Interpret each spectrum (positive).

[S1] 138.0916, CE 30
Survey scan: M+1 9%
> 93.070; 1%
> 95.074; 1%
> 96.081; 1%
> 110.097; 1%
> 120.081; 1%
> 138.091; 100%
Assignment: Ion formula C8H12NO+; adduct and structure open. Estimated probability 1.00. Retention time: 4.3 min.
Peak formulas, by exact mass: 93.070 C7H9+ (CH3NO lost); 96.081 C6H10N+ (C2H2O lost); 110.097 C7H12N+ (CO lost); 120.081 C8H10N+ (H2O lost); 138.091 precursor

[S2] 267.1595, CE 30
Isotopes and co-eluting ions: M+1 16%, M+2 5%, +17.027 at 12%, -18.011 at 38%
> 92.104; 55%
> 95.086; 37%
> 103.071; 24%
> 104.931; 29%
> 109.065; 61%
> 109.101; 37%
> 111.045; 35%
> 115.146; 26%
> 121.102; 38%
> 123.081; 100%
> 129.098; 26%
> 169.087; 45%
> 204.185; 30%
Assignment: Ion formula C15H23O4+; adduct and structure open. Estimated probability 1.00. Retention time: 4.3 min.
Peak formulas, by exact mass: 95.086 C7H11+; 109.065 C7H9O+; 109.101 C8H13+; 111.045 C6H7O2+; 121.102 C9H13+; 123.081 C8H11O+; 169.087 C9H13O3+ (C6H10O lost)

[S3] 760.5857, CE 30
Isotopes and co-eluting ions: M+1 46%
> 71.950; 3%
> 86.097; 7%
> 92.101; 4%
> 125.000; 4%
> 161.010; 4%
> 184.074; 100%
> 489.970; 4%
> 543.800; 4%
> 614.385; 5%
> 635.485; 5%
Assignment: Level 3: PC 34:1 | C42H82NO8P | [M+H]+. Retention time: 4.4 min.
Peak formulas, by exact mass: 86.097 C5H12N+; 184.074 C5H15NO4P+

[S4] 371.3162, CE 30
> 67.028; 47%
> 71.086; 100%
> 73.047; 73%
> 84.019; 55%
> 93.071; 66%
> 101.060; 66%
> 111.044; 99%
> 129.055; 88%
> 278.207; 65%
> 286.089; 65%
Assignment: Ion formula C22H43O4+; adduct and structure open. Estimated probability 0.95. Retention time: 4.4 min.
Peak formulas, by exact mass: 71.086 C5H11+; 93.071 C7H9+; 101.060 C5H9O2+; 111.044 C6H7O2+; 129.055 C6H9O3+

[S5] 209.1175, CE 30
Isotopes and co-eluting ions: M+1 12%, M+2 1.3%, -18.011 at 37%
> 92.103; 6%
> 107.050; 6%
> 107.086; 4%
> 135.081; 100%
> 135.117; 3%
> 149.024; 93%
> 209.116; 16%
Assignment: Ion formula C12H17O3+; adduct and structure open. May be an in-source fragment. Estimated probability 0.99. Retention time: 4.4 min.
Peak formulas, by exact mass: 107.050 C7H7O+; 135.081 C9H11O+ (C3H6O2 lost); 209.116 precursor

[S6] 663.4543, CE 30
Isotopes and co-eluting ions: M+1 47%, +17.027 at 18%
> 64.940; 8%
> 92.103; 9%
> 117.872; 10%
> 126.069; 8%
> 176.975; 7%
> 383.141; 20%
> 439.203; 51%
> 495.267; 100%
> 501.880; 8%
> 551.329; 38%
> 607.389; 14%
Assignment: Neutral formula C42H63O4P ([M+H]+); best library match Tris(2,4-di-tert-butylphenyl)phosphate, SMILES CC(C)(C)c1ccc(OP(=O)(Oc2ccc(C(C)(C)C)cc2C(C)(C)C)Oc2ccc(C(C)(C)C)cc2C(C)(C)C)c(C(C)(C)C)c1. Retention time: 4.4 min.
Peak formulas, by exact mass: 495.267 C30H40O4P+; 551.329 C34H48O4P+

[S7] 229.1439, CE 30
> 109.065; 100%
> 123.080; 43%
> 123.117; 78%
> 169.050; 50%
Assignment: Ion C12H21O4+, likely [M+H]+ of C12H20O4; structure open. Estimated probability 0.90. Retention time: 4.4 min.
Peak formulas, by exact mass: 109.065 C7H9O+; 123.080 C8H11O+; 123.117 C9H15+

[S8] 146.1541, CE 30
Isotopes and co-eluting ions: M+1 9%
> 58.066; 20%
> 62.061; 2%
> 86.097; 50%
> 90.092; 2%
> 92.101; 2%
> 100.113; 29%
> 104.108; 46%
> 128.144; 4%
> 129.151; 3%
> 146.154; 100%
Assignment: Ion C8H20NO+, likely [M+H]+ of C8H19NO; structure open. Class: Organonitrogen compounds. Estimated probability 0.90. Retention time: 4.4 min.
Peak formulas, by exact mass: 58.066 C3H8N+ (C5H12O lost); 62.061 C2H8NO+ (C6H12 lost); 86.097 C5H12N+ (C3H8O lost); 100.113 C6H14N+ (C2H6O lost); 104.108 C5H14NO+ (C3H6 lost); 128.144 C8H18N+ (H2O lost); 146.154 precursor
Structure candidates for C8H19NO [M+H]+, most likely first: N-ethyl-N-propylpropan-1-amine oxide, CCC[N+]([O-])(CC)CCC 31%; CCCC[N+](C)([O-])CCC (in silico) 6%; none of these 63%

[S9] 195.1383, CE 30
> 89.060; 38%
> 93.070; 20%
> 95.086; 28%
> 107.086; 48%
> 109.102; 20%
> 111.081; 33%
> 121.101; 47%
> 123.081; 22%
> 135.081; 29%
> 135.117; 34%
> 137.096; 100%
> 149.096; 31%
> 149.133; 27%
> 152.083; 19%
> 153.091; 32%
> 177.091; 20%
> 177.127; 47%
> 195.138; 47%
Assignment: Ion formula C12H19O2+; adduct and structure open. Estimated probability 1.00. Retention time: 4.4 min.
Peak formulas, by exact mass: 93.070 C7H9+; 95.086 C7H11+; 107.086 C8H11+ (C4H8O2 lost); 109.102 C8H13+ (C4H6O2 lost); 111.081 C7H11O+ (C5H8O lost); 121.101 C9H13+ (C3H6O2 lost); 123.081 C8H11O+ (C4H8O lost); 135.081 C9H11O+ (C3H8O lost); 135.117 C10H15+ (C2H4O2 lost); 137.096 C9H13O+ (C3H6O lost); 149.096 C10H13O+ (C2H6O lost); 149.133 C11H17+ (CH2O2 lost); 153.091 C9H13O2+ (C3H6 lost); 195.138 precursor

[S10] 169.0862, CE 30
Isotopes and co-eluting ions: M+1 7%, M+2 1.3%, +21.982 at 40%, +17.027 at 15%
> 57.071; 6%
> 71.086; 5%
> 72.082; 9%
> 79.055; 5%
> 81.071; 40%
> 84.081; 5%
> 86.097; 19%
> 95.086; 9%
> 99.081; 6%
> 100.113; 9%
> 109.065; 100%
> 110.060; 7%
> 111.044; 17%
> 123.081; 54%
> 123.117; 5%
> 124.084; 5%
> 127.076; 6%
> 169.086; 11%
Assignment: Level 4: C9H13O3+. Retention time: 4.5 min.
Peak formulas, by exact mass: 57.071 C4H9+; 71.086 C5H11+ (C4H2O3 lost); 79.055 C6H7+ (C3H6O3 lost); 81.071 C6H9+ (C3H4O3 lost); 95.086 C7H11+ (C2H2O3 lost); 99.081 C6H11O+ (C3H2O2 lost); 109.065 C7H9O+ (C2H4O2 lost); 111.044 C6H7O2+ (C3H6O lost); 123.081 C8H11O+ (CH2O2 lost); 127.076 C7H11O2+ (C2H2O lost); 169.086 precursor

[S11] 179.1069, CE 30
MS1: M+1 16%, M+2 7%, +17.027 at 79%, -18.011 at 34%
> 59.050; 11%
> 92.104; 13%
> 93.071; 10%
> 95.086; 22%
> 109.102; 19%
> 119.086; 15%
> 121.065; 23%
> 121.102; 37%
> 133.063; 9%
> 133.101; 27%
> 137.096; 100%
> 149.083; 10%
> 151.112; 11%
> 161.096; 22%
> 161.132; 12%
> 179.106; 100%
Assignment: Ion formula C11H15O2+; adduct and structure open. Estimated probability 1.00. Retention time: 4.5 min.
Peak formulas, by exact mass: 59.050 C3H7O+; 93.071 C7H9+ (C4H6O2 lost); 95.086 C7H11+ (C4H4O2 lost); 109.102 C8H13+ (C3H2O2 lost); 119.086 C9H11+ (C2H4O2 lost); 121.065 C8H9O+ (C3H6O lost); 121.102 C9H13+ (C2H2O2 lost); 133.101 C10H13+ (CH2O2 lost); 137.096 C9H13O+ (C2H2O lost); 151.112 C10H15O+ (CO lost); 161.096 C11H13O+ (H2O lost); 179.106 precursor

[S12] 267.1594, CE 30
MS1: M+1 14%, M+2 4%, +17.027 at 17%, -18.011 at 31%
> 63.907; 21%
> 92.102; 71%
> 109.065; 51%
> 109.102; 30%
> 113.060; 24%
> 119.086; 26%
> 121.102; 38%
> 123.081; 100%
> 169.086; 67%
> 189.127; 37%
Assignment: Ion formula C15H23O4+; adduct and structure open. Estimated probability 1.00. Retention time: 4.5 min.
Peak formulas, by exact mass: 109.065 C7H9O+; 109.102 C8H13+; 113.060 C6H9O2+; 119.086 C9H11+; 121.102 C9H13+; 123.081 C8H11O+; 169.086 C9H13O3+ (C6H10O lost)

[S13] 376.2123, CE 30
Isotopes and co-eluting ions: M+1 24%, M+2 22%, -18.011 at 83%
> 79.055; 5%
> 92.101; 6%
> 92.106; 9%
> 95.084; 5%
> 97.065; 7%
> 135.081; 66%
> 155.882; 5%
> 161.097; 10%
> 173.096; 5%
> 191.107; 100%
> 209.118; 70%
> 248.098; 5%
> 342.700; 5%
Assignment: [M+NH4]+ of Bisphenol A (2,3-dihydroxypropyl) glycidyl ether (C21H26O5); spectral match. CC(C)(c1ccc(OCC(O)CO)cc1)c1ccc(OCC2CO2)cc1. Retention time: 4.5 min.
Peak formulas, by exact mass: 135.081 C9H11O+; 161.097 C11H13O+; 173.096 C12H13O+; 191.107 C12H15O2+ from *C(C)(C)c1ccc(OCC2CO2)cc1; 209.118 C12H17O3+ from *C(C)(C)c1ccc(OCC(O)CO)cc1

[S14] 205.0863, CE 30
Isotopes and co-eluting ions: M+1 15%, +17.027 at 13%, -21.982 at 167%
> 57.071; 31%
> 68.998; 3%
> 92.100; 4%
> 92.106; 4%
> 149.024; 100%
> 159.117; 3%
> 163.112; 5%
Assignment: Ion formula C12H13O3+; adduct and structure open. Estimated probability 0.93. Retention time: 4.5 min.
Peak formulas, by exact mass: 57.071 C4H9+; 149.024 C8H5O3+ (C4H8 lost)
Structure candidates for C12H14O4 [M+H-H2O]+, most likely first: Diethyl phthalate, CCOC(=O)c1ccccc1C(=O)OCC 19%; Monobutyl phthalate, CCCCOC(=O)c1ccccc1C(=O)O 12%; none of these 69%

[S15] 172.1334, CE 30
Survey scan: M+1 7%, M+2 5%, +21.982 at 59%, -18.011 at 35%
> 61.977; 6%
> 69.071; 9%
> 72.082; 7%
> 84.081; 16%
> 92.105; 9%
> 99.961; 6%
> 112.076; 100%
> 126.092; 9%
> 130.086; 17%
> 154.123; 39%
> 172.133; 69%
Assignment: Ion C9H18NO2+, likely [M+H]+ of C9H17NO2; structure open. Estimated probability 0.93. Retention time: 4.5 min.
Peak formulas, by exact mass: 69.071 C5H9+; 72.082 C4H10N+; 84.081 C5H10N+ (C4H8O2 lost); 112.076 C6H10NO+ (C3H8O lost); 126.092 C7H12NO+ (C2H6O lost); 130.086 C6H12NO2+ (C3H6 lost); 154.123 C9H16NO+ (H2O lost); 172.133 precursor

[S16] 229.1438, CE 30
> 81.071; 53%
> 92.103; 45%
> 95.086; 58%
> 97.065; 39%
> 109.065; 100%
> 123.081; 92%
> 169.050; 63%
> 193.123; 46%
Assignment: Ion formula C12H21O4+; adduct and structure open. Estimated probability 0.99. Retention time: 4.5 min.
Peak formulas, by exact mass: 81.071 C6H9+; 95.086 C7H11+; 97.065 C6H9O+; 109.065 C7H9O+; 123.081 C8H11O+; 193.123 C12H17O2+ (2 H2O lost)

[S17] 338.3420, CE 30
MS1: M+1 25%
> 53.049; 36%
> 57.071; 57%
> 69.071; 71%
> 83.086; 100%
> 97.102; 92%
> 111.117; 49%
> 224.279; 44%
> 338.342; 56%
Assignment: Ion formula C22H44NO+; adduct and structure open. Estimated probability 1.00. Retention time: 4.6 min.
Peak formulas, by exact mass: 57.071 C4H9+; 69.071 C5H9+; 83.086 C6H11+; 97.102 C7H13+; 111.117 C8H15+; 338.342 precursor

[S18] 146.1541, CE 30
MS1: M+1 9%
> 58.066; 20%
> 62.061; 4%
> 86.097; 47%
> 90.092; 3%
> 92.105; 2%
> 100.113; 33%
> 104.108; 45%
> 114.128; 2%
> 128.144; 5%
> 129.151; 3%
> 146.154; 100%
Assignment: Ion C8H20NO+, likely [M+H]+ of C8H19NO; structure open. Class: Organonitrogen compounds. Estimated probability 0.90. Retention time: 4.6 min.
Peak formulas, by exact mass: 58.066 C3H8N+ (C5H12O lost); 62.061 C2H8NO+ (C6H12 lost); 86.097 C5H12N+ (C3H8O lost); 90.092 C4H12NO+ (C4H8 lost); 100.113 C6H14N+ (C2H6O lost); 104.108 C5H14NO+ (C3H6 lost); 114.128 C7H16N+ (CH4O lost); 128.144 C8H18N+ (H2O lost); 146.154 precursor
Structure candidates for C8H19NO [M+H]+, most likely first: N-ethyl-N-propylpropan-1-amine oxide, CCC[N+]([O-])(CC)CCC 31%; CCCC[N+](C)([O-])CCC (in silico) 6%; none of these 63%

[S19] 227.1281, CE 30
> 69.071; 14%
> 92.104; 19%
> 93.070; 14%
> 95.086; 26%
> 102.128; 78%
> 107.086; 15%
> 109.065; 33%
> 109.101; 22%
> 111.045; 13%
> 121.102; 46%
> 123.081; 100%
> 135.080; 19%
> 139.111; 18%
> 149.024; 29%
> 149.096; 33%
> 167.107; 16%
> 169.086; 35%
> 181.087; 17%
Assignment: Ion C12H19O4+, likely [M+H]+ of C12H18O4; structure open. Estimated probability 0.94. Retention time: 4.6 min.
Peak formulas, by exact mass: 69.071 C5H9+; 93.070 C7H9+; 95.086 C7H11+; 107.086 C8H11+; 109.065 C7H9O+; 109.101 C8H13+; 111.045 C6H7O2+; 121.102 C9H13+; 123.081 C8H11O+; 135.080 C9H11O+ (C3H8O3 lost); 149.096 C10H13O+ (C2H6O3 lost); 169.086 C9H13O3+ (C3H6O lost); 181.087 C10H13O3+ (C2H6O lost)

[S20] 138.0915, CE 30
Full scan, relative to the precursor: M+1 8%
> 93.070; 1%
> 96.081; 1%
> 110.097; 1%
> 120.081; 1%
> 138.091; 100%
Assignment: Ion formula C8H12NO+; adduct and structure open. Estimated probability 1.00. Retention time: 4.6 min.
Peak formulas, by exact mass: 93.070 C7H9+ (CH3NO lost); 96.081 C6H10N+ (C2H2O lost); 110.097 C7H12N+ (CO lost); 120.081 C8H10N+ (H2O lost); 138.091 precursor

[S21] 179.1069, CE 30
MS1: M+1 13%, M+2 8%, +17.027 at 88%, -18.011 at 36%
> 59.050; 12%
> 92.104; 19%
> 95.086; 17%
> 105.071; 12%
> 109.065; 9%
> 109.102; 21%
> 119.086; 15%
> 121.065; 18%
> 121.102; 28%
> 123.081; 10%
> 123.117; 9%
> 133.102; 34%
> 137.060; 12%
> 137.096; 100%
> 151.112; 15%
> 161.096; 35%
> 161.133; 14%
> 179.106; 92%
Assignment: Ion formula C11H15O2+; adduct and structure open. Class: Organooxygen compounds. Estimated probability 1.00. Retention time: 4.6 min.
Peak formulas, by exact mass: 59.050 C3H7O+; 95.086 C7H11+ (C4H4O2 lost); 105.071 C8H9+ (C3H6O2 lost); 109.065 C7H9O+ (C4H6O lost); 109.102 C8H13+ (C3H2O2 lost); 119.086 C9H11+ (C2H4O2 lost); 121.065 C8H9O+ (C3H6O lost); 121.102 C9H13+ (C2H2O2 lost); 123.081 C8H11O+ (C3H4O lost); 123.117 C9H15+ (C2O2 lost); 133.102 C10H13+ (CH2O2 lost); 137.060 C8H9O2+ (C3H6 lost); 137.096 C9H13O+ (C2H2O lost); 151.112 C10H15O+ (CO lost); 161.096 C11H13O+ (H2O lost); 179.106 precursor

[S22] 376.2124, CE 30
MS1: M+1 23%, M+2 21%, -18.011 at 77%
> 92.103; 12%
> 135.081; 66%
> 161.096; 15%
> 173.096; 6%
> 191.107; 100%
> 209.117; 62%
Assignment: Putatively Bisphenol A (2,3-dihydroxypropyl) glycidyl ether (C21H26O5, [M+NH4]+): CC(C)(c1ccc(OCC(O)CO)cc1)c1ccc(OCC2CO2)cc1. Retention time: 4.7 min.
Peak formulas, by exact mass: 135.081 C9H11O+; 173.096 C12H13O+; 191.107 C12H15O2+ from *C(C)(C)c1ccc(OCC2CO2)cc1

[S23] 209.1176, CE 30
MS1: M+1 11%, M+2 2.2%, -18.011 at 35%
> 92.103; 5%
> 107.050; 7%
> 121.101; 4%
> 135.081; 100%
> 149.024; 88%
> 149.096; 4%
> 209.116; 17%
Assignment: Ion formula C12H17O3+; adduct and structure open. May be an in-source fragment. Estimated probability 0.99. Retention time: 4.7 min.
Peak formulas, by exact mass: 107.050 C7H7O+; 135.081 C9H11O+ (C3H6O2 lost); 209.116 precursor

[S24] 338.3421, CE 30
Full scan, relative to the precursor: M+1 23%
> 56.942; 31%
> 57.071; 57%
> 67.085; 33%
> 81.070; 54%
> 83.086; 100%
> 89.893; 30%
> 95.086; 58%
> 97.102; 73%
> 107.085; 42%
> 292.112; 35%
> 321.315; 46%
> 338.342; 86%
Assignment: Ion formula C22H44NO+; adduct and structure open. Estimated probability 0.96. Retention time: 4.7 min.
Peak formulas, by exact mass: 57.071 C4H9+; 81.070 C6H9+; 83.086 C6H11+; 95.086 C7H11+; 97.102 C7H13+; 107.085 C8H11+; 338.342 precursor

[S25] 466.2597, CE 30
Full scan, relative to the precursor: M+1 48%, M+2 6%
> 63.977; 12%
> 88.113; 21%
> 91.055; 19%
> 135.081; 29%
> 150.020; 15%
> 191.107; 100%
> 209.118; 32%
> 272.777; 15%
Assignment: Ion formula C28H36NO5+; adduct and structure open. Estimated probability 0.93. Retention time: 4.7 min.
Peak formulas, by exact mass: 91.055 C7H7+; 135.081 C9H11O+; 150.020 C7H4NO3+; 191.107 C12H15O2+; 209.118 C12H17O3+

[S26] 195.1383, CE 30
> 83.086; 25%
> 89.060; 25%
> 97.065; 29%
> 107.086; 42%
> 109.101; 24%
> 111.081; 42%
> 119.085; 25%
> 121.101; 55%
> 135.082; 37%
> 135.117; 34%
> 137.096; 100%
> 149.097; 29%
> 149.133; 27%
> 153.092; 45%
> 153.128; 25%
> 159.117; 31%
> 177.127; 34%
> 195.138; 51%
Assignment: Ion formula C12H19O2+; adduct and structure open. Estimated probability 1.00. Retention time: 4.7 min.
Peak formulas, by exact mass: 83.086 C6H11+; 97.065 C6H9O+ (C6H10O lost); 107.086 C8H11+ (C4H8O2 lost); 109.101 C8H13+ (C4H6O2 lost); 111.081 C7H11O+ (C5H8O lost); 119.085 C9H11+ (C3H8O2 lost); 121.101 C9H13+ (C3H6O2 lost); 135.082 C9H11O+ (C3H8O lost); 135.117 C10H15+ (C2H4O2 lost); 137.096 C9H13O+ (C3H6O lost); 149.097 C10H13O+ (C2H6O lost); 149.133 C11H17+ (CH2O2 lost); 153.092 C9H13O2+ (C3H6 lost); 153.128 C10H17O+ (C2H2O lost); 159.117 C12H15+ (2 H2O lost); 195.138 precursor

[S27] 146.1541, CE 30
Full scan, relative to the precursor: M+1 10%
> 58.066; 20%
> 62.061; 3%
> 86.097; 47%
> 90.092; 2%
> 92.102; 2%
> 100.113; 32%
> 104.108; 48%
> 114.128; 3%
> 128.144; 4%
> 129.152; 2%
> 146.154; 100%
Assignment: Ion C8H20NO+, likely [M+H]+ of C8H19NO; structure open. Estimated probability 0.90. Retention time: 4.7 min.
Peak formulas, by exact mass: 58.066 C3H8N+ (C5H12O lost); 62.061 C2H8NO+ (C6H12 lost); 86.097 C5H12N+ (C3H8O lost); 90.092 C4H12NO+ (C4H8 lost); 100.113 C6H14N+ (C2H6O lost); 104.108 C5H14NO+ (C3H6 lost); 114.128 C7H16N+ (CH4O lost); 128.144 C8H18N+ (H2O lost); 146.154 precursor
Structure candidates for C8H19NO [M+H]+, most likely first: N-ethyl-N-propylpropan-1-amine oxide, CCC[N+]([O-])(CC)CCC 31%; CCCC[N+](C)([O-])CCC (in silico) 6%; none of these 63%

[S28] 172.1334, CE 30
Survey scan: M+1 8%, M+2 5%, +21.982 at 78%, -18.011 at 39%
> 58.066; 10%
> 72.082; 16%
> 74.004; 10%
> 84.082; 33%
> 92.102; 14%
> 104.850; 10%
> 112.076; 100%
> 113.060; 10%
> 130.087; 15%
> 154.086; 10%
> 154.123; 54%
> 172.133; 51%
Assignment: Ion C9H18NO2+, likely [M+H]+ of C9H17NO2; structure open. Estimated probability 0.92. Retention time: 4.8 min.
Peak formulas, by exact mass: 58.066 C3H8N+; 72.082 C4H10N+; 84.082 C5H10N+ (C4H8O2 lost); 112.076 C6H10NO+ (C3H8O lost); 113.060 C6H9O2+ (C3H9N lost); 130.087 C6H12NO2+ (C3H6 lost); 154.123 C9H16NO+ (H2O lost); 172.133 precursor

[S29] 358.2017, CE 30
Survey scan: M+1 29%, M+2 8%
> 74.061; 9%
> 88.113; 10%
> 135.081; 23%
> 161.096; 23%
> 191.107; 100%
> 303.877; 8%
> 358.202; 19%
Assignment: Ion formula C21H28NO4+; adduct and structure open. Estimated probability 1.00. Retention time: 4.8 min.
Peak formulas, by exact mass: 135.081 C9H11O+; 161.096 C11H13O+; 191.107 C12H15O2+; 358.202 precursor

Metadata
Organism: Homo sapiens
Instrument: Thermo Q Exactive Orbitrap
Method: positive ion mode, C18 reversed phase
Extract: methanol
Strain: A375
Material: melanoma cells
Sample: chromatography: Reversed phase; Phenomenex Kinetex C18 (30 x 2.1mm,1.7 um)
Title: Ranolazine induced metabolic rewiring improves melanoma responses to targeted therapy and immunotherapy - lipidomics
